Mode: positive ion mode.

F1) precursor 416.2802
- 136.040/100.0% C7H6NO2+
- 154.050/72.0% C7H8NO3+
- 69.070/63.6% C5H9+
- 95.086/63.0% C7H11+
- 81.070/57.9% C6H9+
- 109.101/48.2% C8H13+
- 165.091/42.1% C10H13O2+
- 83.086/40.7% C6H11+
- 55.055/38.8% C4H7+
- 67.055/32.3% C5H7+
- 97.101/29.4% C7H13+
- 416.279/27.2% C25H38NO4+ precursor
- 123.117/24.1% C9H15+
- 152.034/22.7% C7H6NO3+
- 107.086/21.4% C8H11+
- 71.086/19.0% C5H11+
- 133.102/18.9% C10H13+
- 121.101/18.6% C9H13+
- 129.055/17.2% C6H9O3+
- 57.070/17.1% C4H9+
- 135.117/16.0% C10H15+
- 111.044/15.2% C6H7O2+
- 119.086/15.1% C9H11+
- 245.227/13.6% C18H29+
- 93.070/13.5% C7H9+
- 292.155/13.2% C16H22NO4+
- 79.055/12.8% C6H7+
- 201.113/12.8% C10H17O4+
- 236.092/12.0% C12H14NO4+
- 91.890/11.9%
- 101.060/11.2% C5H9O2+
- 85.101/10.8% C6H13+
- 147.066/10.7% C6H11O4+
- 263.238/10.6% C18H31O+
- 147.117/10.5% C11H15+
- 264.123/10.2% C14H18NO4+
ID: Likely formula C25H37NO4 ([M+H]+, ion C25H38NO4+). Likely class: Benzene and substituted derivatives. RT 5.6 min.

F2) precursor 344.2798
- 76.040/100.0% C2H6NO2+
- 326.269/18.5% C19H36NO3+ loss of H2O
- 95.086/12.9% C7H11+
- 69.070/11.9% C5H9+
- 135.117/11.2% C10H15+
- 81.070/10.4% C6H9+
- 97.101/10.2% C7H13+
- 93.070/8.7% C7H9+
- 83.086/8.7% C6H11+
- 109.101/8.3% C8H13+
- 121.101/8.0% C9H13+
- 89.060/7.3%
- 233.226/6.3% C17H29+
- 67.055/6.3% C5H7+
- 97.065/5.9% C6H9O+
- 57.070/5.7% C4H9+
- 107.086/5.1% C8H11+
- 91.889/4.7%
- 327.273/4.6%
- 71.086/4.5% C5H11+
- 119.086/4.2% C9H11+
- 251.237/4.2% C17H31O+ loss of C2H7NO3
- 111.080/4.1% C7H11O+
- 149.133/3.8%
- 123.117/3.7%
- 204.149/3.6%
- 133.086/3.6%
- 90.055/3.4%
- 255.747/3.1%
- 87.044/3.0%
- 79.054/2.9%
- 137.132/2.8%
- 171.791/2.7%
- 178.032/2.7%
- 73.029/2.6%
- 111.117/2.5%
ID: The ion is C19H38NO4+. Likely class: Carboxylic acids and derivatives. RT 5.8 min.

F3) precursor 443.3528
- 165.091/100.0% C10H13O2+
- 151.076/70.7% C9H11O2+
- 149.096/47.9% C10H13O+
- 69.070/26.7% C5H9+
- 81.070/21.0% C6H9+
- 83.086/20.3% C6H11+
- 181.086/17.5% C10H13O3+
- 166.095/17.1%
- 95.086/16.6% C7H11+
- 203.107/15.1% C13H15O2+
- 205.123/13.8% C13H17O2+
- 109.101/11.9% C8H13+
- 97.101/11.9% C7H13+
- 413.342/10.1% C28H45O2+ loss of CH2O
- 189.091/9.9% C12H13O2+
- 191.107/9.6% C12H15O2+
- 177.091/9.6% C11H13O2+
- 152.079/8.2%
- 57.070/8.2% C4H9+
- 90.977/8.1%
- 179.071/7.9% C10H11O3+
- 123.117/7.8% C9H15+
- 217.122/7.5% C14H17O2+
- 135.081/7.1% C9H11O+
- 163.076/6.4% C10H11O2+
- 425.343/6.4% C29H45O2+ loss of H2O
- 175.076/6.4% C11H11O2+
- 137.133/6.1% C10H17+
- 55.055/6.0% C4H7+
- 135.117/5.7% C10H15+
- 111.117/5.6% C8H15+
- 443.353/5.4% C29H47O3+ precursor
- 189.128/5.2% C13H17O+
- 149.133/5.0% C11H17+
- 71.086/4.7% C5H11+
- 397.310/4.0% C27H41O2+ loss of C2H6O
ID: The ion is C29H47O3+. Likely class: Prenol lipids. RT 5.8 min.

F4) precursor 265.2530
- 265.253/100.0% C18H33O+ precursor
- 95.086/64.2% C7H11+
- 247.242/55.0% C18H31+ loss of H2O
- 69.070/51.3% C5H9+
- 81.070/46.9% C6H9+
- 83.086/43.4% C6H11+
- 97.101/42.5% C7H13+
- 135.117/42.3% C10H15+
- 121.101/34.4% C9H13+
- 109.101/32.9% C8H13+
- 57.070/30.0% C4H9+
- 93.070/25.2% C7H9+
- 149.133/24.4% C11H17+
- 111.117/22.1% C8H15+
- 123.117/19.4% C9H15+
- 55.055/19.1% C4H7+
- 67.055/17.0% C5H7+
- 248.246/15.6%
- 107.086/15.5% C8H11+
- 122.071/13.2%
- 98.984/12.8%
- 137.133/11.5% C10H17+
- 177.164/11.4% C13H21+ loss of C5H12O
- 191.180/11.0% C14H23+ loss of C4H10O
- 71.086/8.8% C5H11+
- 84.089/7.3%
- 163.149/7.0% C12H19+
- 165.164/6.4% C12H21+
- 151.148/6.3% C11H19+
- 184.196/5.9%
- 125.096/5.9% C8H13O+
- 99.075/5.8%
- 123.080/5.6% C8H11O+
- 149.024/5.6%
- 238.290/5.6%
- 79.055/5.4% C6H7+
ID: The ion is C18H33O+. Likely class: Fatty Acyls. RT 5.9 min.

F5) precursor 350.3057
- 332.295/100.0% C22H38NO+ loss of H2O
- 333.299/25.1%
- 95.086/22.8% C7H11+
- 81.070/19.0% C6H9+
- 109.101/16.8% C8H13+
- 67.055/16.7% C5H7+
- 121.102/14.4% C9H13+
- 135.117/14.0% C10H15+
- 350.306/12.3% C22H40NO2+ precursor
- 57.070/11.7% C4H9+
- 93.070/11.5% C7H9+
- 69.070/9.1% C5H9+
- 79.054/8.2% C6H7+
- 107.086/7.7% C8H11+
- 133.102/6.6% C10H13+
- 74.097/6.6% C4H12N+
- 55.055/5.5% C4H7+
- 149.133/5.4% C11H17+
- 83.086/5.4% C6H11+
- 97.101/4.9% C7H13+
- 105.070/4.2% C8H9+
- 161.133/4.0% C12H17+
- 147.117/4.0%
- 119.086/3.9%
- 159.117/3.8%
- 123.117/3.7%
- 231.211/2.8%
- 91.889/2.7%
- 91.054/2.7%
- 175.149/2.5%
- 191.180/2.4%
- 259.206/2.4%
- 90.977/2.4%
- 81.034/2.3%
- 83.049/2.3%
- 107.049/2.1%
ID: The ion is C22H40NO2+. RT 5.6 min.

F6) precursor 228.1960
- 95.086/100.0% C7H11+
- 109.101/75.0% C8H13+
- 175.149/58.8% C13H19+ loss of 2 H2O + NH3
- 81.070/47.6% C6H9+
- 83.086/40.3% C6H11+
- 100.112/32.8% C6H14N+
- 97.101/31.8% C7H13+
- 69.070/29.3% C5H9+
- 67.055/25.6% C5H7+
- 193.159/24.6% C13H21O+ loss of H2O + NH3
- 119.086/22.9% C9H11+
- 55.055/20.9% C4H7+
- 151.148/17.9% C11H19+ loss of C2H7NO2
- 212.165/17.6% C12H22NO2+ loss of CH4
- 111.081/16.6% C7H11O+
- 163.965/16.6%
- 149.133/16.1% C11H17+ loss of C2H9NO2
- 147.117/16.1% C11H15+ loss of C2H11NO2
- 93.070/15.5% C7H9+
- 133.102/14.9% C10H13+ loss of C3H13NO2
- 119.976/14.0%
- 228.196/12.0% C13H26NO2+ precursor
- 137.097/11.0%
- 97.065/10.9% C6H9O+
- 211.170/10.9% C13H23O2+ loss of NH3
- 121.101/9.4% C9H13+
- 117.960/9.0%
- 151.112/8.3% C10H15O+ loss of C3H11NO
- 107.086/8.3% C8H11+
- 123.117/8.3% C9H15+
- 79.054/8.1% C6H7+
- 135.117/7.9% C10H15+ loss of C3H11NO2
- 101.116/7.0%
- 99.081/6.8% C6H11O+
- 96.089/6.5%
- 176.152/6.4%
ID: The ion is C13H26NO2+. Likely class: Fatty Acyls. RT 5.9 min.

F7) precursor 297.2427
- 95.086/100.0% C7H11+
- 81.070/70.9% C6H9+
- 71.086/49.3% C5H11+
- 109.101/48.9% C8H13+
- 279.232/43.1% C18H31O2+ loss of H2O
- 99.081/39.8% C6H11O+
- 67.055/33.4% C5H7+
- 147.117/29.1% C11H15+
- 121.101/16.0% C9H13+
- 123.117/15.1% C9H15+
- 69.070/12.9% C5H9+
- 83.086/11.4% C6H11+
- 243.211/11.2% C18H27+ loss of 3 H2O
- 96.089/10.7%
- 261.221/10.2% C18H29O+ loss of 2 H2O
- 165.128/10.1% C11H17O+
- 135.117/9.7% C10H15+
- 280.235/9.4%
- 107.086/9.4% C8H11+
- 93.070/8.9% C7H9+
- 87.044/8.9% C4H7O2+
- 125.042/8.8%
- 119.086/8.7% C9H11+
- 127.112/8.6% C8H15O+
- 105.070/8.6% C8H9+
- 97.101/8.0% C7H13+
- 57.070/7.3% C4H9+
- 161.133/6.6% C12H17+
- 79.055/6.5% C6H7+
- 173.133/6.4%
- 133.101/6.4% C10H13+
- 181.159/6.2% C12H21O+
- 149.133/6.1% C11H17+
- 163.148/5.6% C12H19+
- 123.081/5.4% C8H11O+
- 159.117/5.4% C12H15+
ID: The ion is C18H33O3+. RT 5.7 min.

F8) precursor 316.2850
- 299.258/100.0% C18H35O3+ loss of NH3
- 71.086/58.4% C5H11+
- 57.070/55.0% C4H9+
- 141.128/53.2% C9H17O+
- 81.070/51.7% C6H9+
- 97.101/47.2% C7H13+
- 83.086/46.3% C6H11+
- 69.070/34.0% C5H9+
- 245.227/31.3% C18H29+ loss of H9NO3
- 263.237/31.2% C18H31O+ loss of 2 H2O + NH3
- 123.117/30.3% C9H15+
- 111.117/29.4% C8H15+
- 95.086/29.0% C7H11+
- 109.101/28.8% C8H13+
- 300.262/21.9%
- 67.055/16.5% C5H7+
- 107.086/16.2% C8H11+
- 281.248/16.0% C18H33O2+ loss of H2O + NH3
- 133.102/15.1% C10H13+
- 253.253/14.5% C17H33O+ loss of CH5NO2
- 147.117/12.7% C11H15+
- 161.133/12.3% C12H17+
- 121.102/11.0% C9H13+
- 55.055/9.7% C4H7+
- 165.127/9.5% C11H17O+
- 163.148/9.4% C12H19+
- 125.133/9.0% C9H17+
- 105.070/8.9% C8H9+
- 175.149/8.7%
- 135.117/8.6% C10H15+
- 264.241/8.1%
- 119.086/8.0% C9H11+
- 151.112/7.6% C10H15O+
- 137.133/7.6% C10H17+
- 189.164/6.4%
- 149.133/6.2% C11H17+
ID: The ion is C18H38NO3+. Likely class: Fatty Acyls. RT 6.1 min.

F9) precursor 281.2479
- 71.086/100.0% C5H11+
- 57.070/97.4% C4H9+
- 81.070/95.8% C6H9+
- 95.086/54.6% C7H11+
- 69.070/54.3% C5H9+
- 83.086/44.8% C6H11+
- 67.055/41.7% C5H7+
- 97.101/38.2% C7H13+
- 141.128/35.9% C9H17O+
- 123.117/35.6% C9H15+
- 55.055/32.6% C4H7+
- 109.101/31.1% C8H13+
- 107.086/27.5% C8H11+
- 111.117/18.8% C8H15+
- 79.054/18.1% C6H7+
- 133.102/17.8% C10H13+
- 121.101/14.0% C9H13+
- 119.086/13.4% C9H11+
- 91.054/11.9% C7H7+
- 245.227/10.0% C18H29+ loss of 2 H2O
- 147.117/8.8% C11H15+
- 93.070/8.7% C7H9+
- 161.133/8.6%
- 135.117/7.8% C10H15+
- 239.118/7.2%
- 97.065/7.0% C6H9O+
- 85.065/6.7% C5H9O+
- 263.238/6.4% C18H31O+ loss of H2O
- 151.112/6.3% C10H15O+
- 225.102/6.1%
- 137.133/5.7% C10H17+
- 73.065/5.4% C4H9O+
- 137.097/5.3% C9H13O+
- 149.133/5.1% C11H17+
- 105.070/4.7% C8H9+
- 165.127/4.6% C11H17O+
ID: The ion is C18H33O2+. Likely class: Fatty Acyls. RT 6.1 min.

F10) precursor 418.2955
- 136.040/100.0% C7H6NO2+
- 418.296/87.1% C25H40NO4+ precursor
- 154.050/57.6% C7H8NO3+
- 69.070/43.4% C5H9+
- 83.086/32.8% C6H11+
- 97.101/31.5% C7H13+
- 57.070/25.2% C4H9+
- 152.034/24.2% C7H6NO3+
- 81.070/23.4% C6H9+
- 95.086/23.4% C7H11+
- 55.055/17.4% C4H7+
- 165.091/16.6% C10H13O2+
- 137.060/16.6% C8H9O2+
- 71.086/16.4% C5H11+
- 121.101/16.3% C9H13+
- 109.101/16.2% C8H13+
- 135.117/14.9% C10H15+
- 111.117/12.3% C8H15+
- 236.092/12.1% C12H14NO4+
- 250.108/11.8% C13H16NO4+
- 67.055/11.4% C5H7+
- 107.086/11.1% C8H11+
- 264.123/10.3% C14H18NO4+
- 149.133/9.1% C11H17+
- 85.101/9.0% C6H13+
- 93.070/8.8% C7H9+
- 180.029/8.6% C8H6NO4+
- 108.045/8.4% C6H6NO+
- 265.253/8.3% C18H33O+
- 97.065/8.1% C6H9O+
- 400.285/8.0% C25H38NO3+ loss of H2O
- 247.242/8.0% C18H31+
- 222.076/7.7% C11H12NO4+
- 278.139/7.0% C15H20NO4+
- 232.097/6.9% C13H14NO3+
- 110.060/6.6% C6H8NO+
ID: The ion is C25H40NO4+. Likely class: Benzene and substituted derivatives. RT 5.9 min.

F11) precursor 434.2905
- 136.040/100.0% C7H6NO2+
- 154.050/30.5% C7H8NO3+
- 81.070/20.4% C6H9+
- 71.086/17.9% C5H11+
- 57.070/16.8% C4H9+
- 83.086/16.3% C6H11+
- 97.101/15.3% C7H13+
- 95.086/15.0% C7H11+
- 141.128/14.4% C9H17O+
- 69.070/14.0% C5H9+
- 416.280/11.6% C25H38NO4+ loss of H2O
- 123.117/11.5% C9H15+
- 109.101/10.1% C8H13+
- 67.055/9.1% C5H7+
- 111.117/7.7% C8H15+
- 107.086/6.9% C8H11+
- 137.043/6.8%
- 245.226/6.7% C18H29+
- 133.102/6.0% C10H13+
- 299.258/5.9% C18H35O3+
- 263.237/5.7% C18H31O+
- 55.055/4.6% C4H7+
- 121.101/4.2% C9H13+
- 434.290/4.1% C25H40NO5+ precursor
- 119.086/4.0% C9H11+
- 418.296/3.7%
- 161.133/3.7%
- 417.283/3.6%
- 135.117/3.5%
- 253.253/3.5%
- 93.070/3.4%
- 79.054/3.4%
- 147.117/3.3%
- 175.148/3.1%
- 137.133/2.9%
- 149.133/2.9%
ID: The ion is C25H40NO5+. Likely class: Benzene and substituted derivatives. RT 6.0 min.

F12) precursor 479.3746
- 165.091/100.0% C10H13O2+
- 343.222/59.7%
- 149.096/25.4% C10H13O+
- 205.123/14.9% C13H17O2+
- 166.095/12.8%
- 344.226/11.9%
- 95.086/11.6% C7H11+
- 81.070/7.8% C6H9+
- 69.070/6.8% C5H9+
- 191.107/6.3% C12H15O2+
- 109.101/6.2% C8H13+
- 150.100/6.0%
- 123.117/4.7% C9H15+
- 163.076/3.6%
- 91.889/3.5%
- 151.076/3.4%
- 387.289/3.2%
- 435.267/2.9%
- 425.342/2.8%
- 177.092/2.8%
- 137.097/2.8%
- 107.086/2.7%
- 419.704/2.6%
- 189.128/2.5%
- 149.133/2.5%
- 137.133/2.4%
- 121.101/2.4%
- 97.065/2.3%
- 455.506/2.3%
- 158.090/2.3%
- 189.090/2.3%
- 83.086/2.3%
- 267.255/2.3%
- 291.944/2.2%
- 221.996/2.2%
- 434.264/2.2%
ID: Likely formula C29H50O5 ([M+H]+, ion C29H51O5+). Likely class: Prenol lipids. RT 5.6 min.
Chance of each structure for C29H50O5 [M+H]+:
  Cc1c(C)c2c(c(C)c1O)CCC(C)(CCCC(C)CCCC(C)(O)CCC(O)C(C)(C)O)O2 0.28
  Cc1c(C)c2c(c(C)c1O)CCC(C)(CCCC(CO)CCCC(CO)CCCC(C)CO)O2 0.08
  CCC(O)C(O)CCC(C)(O)CCCC(C)CCCC1(C)CCc2c(C)c(O)c(C)c(C)c2O1 0.07
  other 0.57

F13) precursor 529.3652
- 494.327/100.0% C31H44NO4+ loss of H2O + NH3
- 341.284/43.8% C24H37O+
- 323.274/42.7% C24H35+
- 495.330/35.5%
- 135.117/20.2% C10H15+
- 149.133/18.9% C11H17+
- 342.287/17.6%
- 177.128/17.2% C12H17O+
- 236.091/17.0% C12H14NO4+
- 154.050/16.1% C7H8NO3+
- 109.102/13.9% C8H13+
- 81.070/12.6% C6H9+
- 163.149/12.5% C12H19+
- 121.102/12.2% C9H13+
- 136.040/12.0% C7H6NO2+
- 324.278/11.0%
- 95.086/10.6% C7H11+
- 161.133/8.8% C12H17+
- 107.086/8.7% C8H11+
- 177.165/8.5% C13H21+
- 147.117/7.9% C11H15+
- 191.144/7.8% C13H19O+
- 175.149/7.4% C13H19+
- 227.180/7.3% C17H23+
- 203.180/6.8% C15H23+
- 159.117/6.4% C12H15+
- 83.086/6.4% C6H11+
- 512.341/5.9%
- 496.333/5.6%
- 163.112/5.6% C11H15O+
- 67.055/5.6% C5H7+
- 91.890/5.6%
- 217.196/5.3% C16H25+
- 91.888/4.8%
- 54.925/4.8%
- 189.164/4.8% C14H21+
ID: Likely formula C31H45NO5 ([M+NH4]+, ion C31H49N2O5+). Likely class: Steroids and steroid derivatives. RT 5.8 min.
Chance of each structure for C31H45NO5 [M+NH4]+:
  CC(CCC(=O)Nc1ccc(O)c(C(=O)O)c1)C1CCC2C3CCC4CC(O)CCC4(C)C3CCC12C (in silico) 0.15
  CC(CCC(=O)Nc1ccc(O)c(C(=O)O)c1)C1CCC2C3C(O)CC4CCCCC4(C)C3CCC12C 0.06
  other 0.79

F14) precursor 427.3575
- 165.091/100.0% C10H13O2+
- 205.123/11.2% C13H17O2+
- 166.095/10.8%
- 81.070/4.2% C6H9+
- 95.086/4.2% C7H11+
- 109.101/3.1%
- 69.070/2.3%
- 149.096/2.3%
- 137.133/2.1%
ID: The ion is C29H47O2+. Likely class: Prenol lipids. RT 6.1 min.

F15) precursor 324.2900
- 62.061/100.0% C2H8NO+
- 57.070/30.2% C4H9+
- 81.070/28.5% C6H9+
- 95.086/24.3% C7H11+
- 71.086/24.1% C5H11+
- 265.253/22.8% C18H33O+ loss of C2H5NO
- 83.086/21.1% C6H11+
- 247.242/21.0% C18H31+ loss of C2H7NO2
- 135.117/18.7% C10H15+
- 121.102/18.6% C9H13+
- 69.070/17.7% C5H9+
- 149.133/15.3% C11H17+
- 85.101/15.2% C6H13+
- 109.101/14.8% C8H13+
- 97.101/14.8% C7H13+
- 93.070/12.5% C7H9+
- 324.290/11.9% C20H38NO2+ precursor
- 67.055/11.1% C5H7+
- 55.055/10.6% C4H7+
- 107.086/10.3% C8H11+
- 153.128/10.1% C10H17O+
- 163.148/9.9% C12H19+
- 123.117/8.9% C9H15+
- 97.065/8.2% C6H9O+
- 177.164/8.1% C13H21+
- 139.112/6.9% C9H15O+
- 125.097/6.6% C8H13O+
- 111.081/6.5% C7H11O+
- 283.263/5.8% C18H35O2+ loss of C2H3N
- 115.076/5.1% C6H11O2+
- 307.264/5.0% C20H35O2+ loss of NH3
- 191.180/5.0% C14H23+
- 111.117/4.8% C8H15+
- 266.256/4.7%
- 129.091/4.3% C7H13O2+
- 171.138/4.3% C10H19O2+
ID: [M+H]+ of NAE 18:2, C20H37NO2 (rule-based lipid annotation). The chain is known only by its carbons and double bonds. RT 5.9 min.

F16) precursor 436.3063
- 418.296/100.0% C25H40NO4+ loss of H2O
- 136.040/57.5% C7H6NO2+
- 154.050/37.4% C7H8NO3+
- 419.299/32.2%
- 69.070/19.4% C5H9+
- 83.086/17.8% C6H11+
- 97.101/16.7% C7H13+
- 152.034/15.6% C7H6NO3+
- 57.070/14.0% C4H9+
- 81.070/12.5% C6H9+
- 95.086/12.3% C7H11+
- 71.086/8.4% C5H11+
- 109.101/8.1% C8H13+
- 264.123/7.8% C14H18NO4+
- 135.117/7.7% C10H15+
- 121.101/7.4% C9H13+
- 236.092/7.3% C12H14NO4+
- 250.108/6.9% C13H16NO4+
- 55.055/6.8% C4H7+
- 85.101/6.7% C6H13+
- 111.117/6.4% C8H15+
- 265.253/6.3% C18H33O+
- 400.285/5.9% C25H38NO3+ loss of 2 H2O
- 247.242/5.9% C18H31+
- 107.086/5.8% C8H11+
- 93.070/5.4% C7H9+
- 97.065/5.2% C6H9O+
- 278.139/5.0% C15H20NO4+
- 67.055/4.8% C5H7+
- 180.030/4.8% C8H6NO4+
- 222.076/4.8% C11H12NO4+
- 149.133/4.6% C11H17+
- 137.043/4.5%
- 292.155/4.2% C16H22NO4+
- 123.117/4.1% C9H15+
- 204.066/4.1% C11H10NO3+
ID: The ion is C25H42NO5+. Likely class: Benzene and substituted derivatives. RT 5.9 min.

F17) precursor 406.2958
- 165.091/100.0% C10H13O2+
- 237.185/11.1% C15H25O2+
- 166.095/11.1%
- 167.107/7.9% C10H15O2+
- 149.096/3.3%
- 219.175/3.0%
- 121.101/2.6%
- 95.086/2.1%
ID: The ion is C24H40NO4+. RT 5.9 min.

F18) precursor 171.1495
- 100.112/100.0% C6H14N+ loss of C3H5NO
- 171.149/26.3% C9H19N2O+ precursor
- 89.071/17.2% C3H9N2O+ loss of C6H10
- 72.045/14.2% C3H6NO+ loss of C6H13N
- 142.147/11.5%
- 72.081/9.3% C4H10N+ loss of C5H9NO
- 128.144/7.0% C8H18N+ loss of HNCO
- 101.116/6.7%
- 88.953/6.4%
- 111.081/5.6% C7H11O+ loss of C2H8N2
- 109.101/5.5% C8H13+ loss of CH6N2O
- 55.055/4.1% C4H7+
- 113.107/4.1% C6H13N2+ loss of C3H6O
- 83.086/3.9%
- 86.097/3.4%
- 125.097/3.3%
- 95.086/3.1%
- 130.967/2.9%
- 149.941/2.8%
- 60.045/2.6%
- 150.015/2.5%
- 126.128/2.5%
- 148.978/2.4%
- 91.889/2.4%
- 148.028/2.2%
- 67.055/2.1%
- 126.111/2.0%
- 143.150/2.0%
ID: Likely formula C9H18N2O ([M+H]+, ion C9H19N2O+). RT 5.7 min.
Chance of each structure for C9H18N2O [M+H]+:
  3-amino-N-cyclohexylpropanamide, NCCC(=O)NC1CCCCC1 0.04
  1-Cyclohexyl-3-ethylurea, CCNC(=O)NC1CCCCC1 0.04
  2-amino-N-cyclohexylpropanamide, CC(N)C(=O)NC1CCCCC1 0.03
  other 0.89

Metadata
Species: Homo sapiens
MS platform: Q Exactive
Preparation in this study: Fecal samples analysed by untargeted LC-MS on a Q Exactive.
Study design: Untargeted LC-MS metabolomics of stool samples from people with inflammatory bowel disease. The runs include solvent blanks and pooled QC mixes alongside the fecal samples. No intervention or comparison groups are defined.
Clinical group: inflammatory bowel disease
Material: feces
Dataset: IBD Stool Samples Metabolomics
MassIVE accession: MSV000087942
